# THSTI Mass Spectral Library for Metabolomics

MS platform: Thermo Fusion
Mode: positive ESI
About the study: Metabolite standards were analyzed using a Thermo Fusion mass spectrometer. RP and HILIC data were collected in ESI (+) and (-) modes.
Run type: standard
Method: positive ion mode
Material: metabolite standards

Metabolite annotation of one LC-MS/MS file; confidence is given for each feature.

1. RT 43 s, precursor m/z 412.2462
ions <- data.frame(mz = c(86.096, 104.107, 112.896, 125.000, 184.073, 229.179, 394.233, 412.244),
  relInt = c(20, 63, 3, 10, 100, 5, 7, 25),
  annotation = c("C5H12N+", "C5H14NO+", NA, "C2H6O4P+", "C5H15NO4P+", "C13H25O3+", NA, "C18H39NO7P+ (precursor)"))
Result: [M+H]+ of LPC 10:0, C18H38NO7P (rule-based lipid annotation).

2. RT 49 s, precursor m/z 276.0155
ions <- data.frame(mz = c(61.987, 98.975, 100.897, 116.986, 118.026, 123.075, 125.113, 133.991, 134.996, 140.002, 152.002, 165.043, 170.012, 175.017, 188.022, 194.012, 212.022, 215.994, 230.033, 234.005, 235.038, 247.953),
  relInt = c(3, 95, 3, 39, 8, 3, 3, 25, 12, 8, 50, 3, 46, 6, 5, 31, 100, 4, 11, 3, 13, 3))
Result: No confident match or formula.

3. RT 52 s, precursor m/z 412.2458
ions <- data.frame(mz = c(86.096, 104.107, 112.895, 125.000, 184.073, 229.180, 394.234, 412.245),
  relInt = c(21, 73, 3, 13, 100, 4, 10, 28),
  annotation = c("C5H12N+", "C5H14NO+", NA, "C2H6O4P+", "C5H15NO4P+", "C13H25O3+", "C18H37NO6P+ loss of H2O", "C18H39NO7P+ (precursor)"))
Result: lysophosphatidylcholine; LPC 10:0; C18H38NO7P; [M+H]+.

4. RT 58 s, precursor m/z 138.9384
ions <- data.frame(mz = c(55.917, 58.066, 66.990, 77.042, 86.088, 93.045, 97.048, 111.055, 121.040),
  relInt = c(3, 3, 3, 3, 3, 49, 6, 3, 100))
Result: Unassigned.

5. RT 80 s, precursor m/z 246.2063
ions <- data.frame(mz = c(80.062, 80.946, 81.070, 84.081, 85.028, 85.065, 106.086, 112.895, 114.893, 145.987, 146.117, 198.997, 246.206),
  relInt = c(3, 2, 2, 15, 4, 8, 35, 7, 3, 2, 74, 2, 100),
  annotation = c(NA, NA, NA, "C5H10N+", "C4H5O2+", "C5H9O+", "C4H12NO2+", NA, NA, NA, "C7H16NO2+", NA, "C13H28NO3+ (precursor)"))
Result: Ion C13H28NO3+, likely [M+H]+ of C13H27NO3; structure open. Confidence 0.98.
Possible structures for C13H27NO3 [M+H]+ (probability): CC1(C)CC(O)CC(C)(C)N1CCOCCO (in silico): 0.17 | CC(C)(O)CON1C(C)(C)CC(O)CC1(C)C: 0.09 | none of these: 0.74

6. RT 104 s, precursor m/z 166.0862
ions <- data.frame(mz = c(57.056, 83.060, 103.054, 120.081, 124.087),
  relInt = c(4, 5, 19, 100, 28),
  annotation = c(NA, NA, "C8H7+ loss of CH5NO2", "C8H10N+ loss of CH2O2", NA))
Result: Ion C9H12NO2+, likely [M+H]+ of C9H11NO2; structure open. Confidence 0.94.
Possible structures for C9H11NO2 [M+H]+ (probability): Phenylalanine, NC(Cc1ccccc1)C(=O)O: 0.30 | Atrolactamide, CC(O)(C(N)=O)c1ccccc1: 0.05 | none of these: 0.65

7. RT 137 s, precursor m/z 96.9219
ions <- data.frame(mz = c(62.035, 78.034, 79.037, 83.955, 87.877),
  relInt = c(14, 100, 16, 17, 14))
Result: Unknown.

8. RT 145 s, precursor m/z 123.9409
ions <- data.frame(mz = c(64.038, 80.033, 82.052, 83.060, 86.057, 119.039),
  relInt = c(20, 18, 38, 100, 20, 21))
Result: Unknown.

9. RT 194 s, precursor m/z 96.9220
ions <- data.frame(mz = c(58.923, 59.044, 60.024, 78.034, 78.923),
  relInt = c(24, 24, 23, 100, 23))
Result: No annotation.

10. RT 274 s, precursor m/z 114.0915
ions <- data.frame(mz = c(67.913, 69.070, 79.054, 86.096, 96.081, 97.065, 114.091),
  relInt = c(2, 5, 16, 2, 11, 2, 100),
  annotation = c(NA, "C5H9+ loss of CH3NO", "C6H7+ loss of H2O + NH3", "C5H12N+ loss of CO", "C6H10N+ loss of H2O", "C6H9O+ loss of NH3", "C6H12NO+ (precursor)"))
Result: The ion is C6H12NO+. Confidence 1.00.

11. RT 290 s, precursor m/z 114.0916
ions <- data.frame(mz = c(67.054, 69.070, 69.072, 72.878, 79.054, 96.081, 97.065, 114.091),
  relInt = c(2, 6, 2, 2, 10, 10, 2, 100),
  annotation = c("C5H7+ loss of CH5NO", "C5H9+ loss of CH3NO", NA, NA, "C6H7+ loss of H2O + NH3", "C6H10N+ loss of H2O", "C6H9O+ loss of NH3", "C6H12NO+ (precursor)"))
Result: The ion is C6H12NO+. Confidence 1.00.

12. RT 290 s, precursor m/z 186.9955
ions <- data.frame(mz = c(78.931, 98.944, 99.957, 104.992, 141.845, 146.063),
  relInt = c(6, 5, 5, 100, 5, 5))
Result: Not annotated.
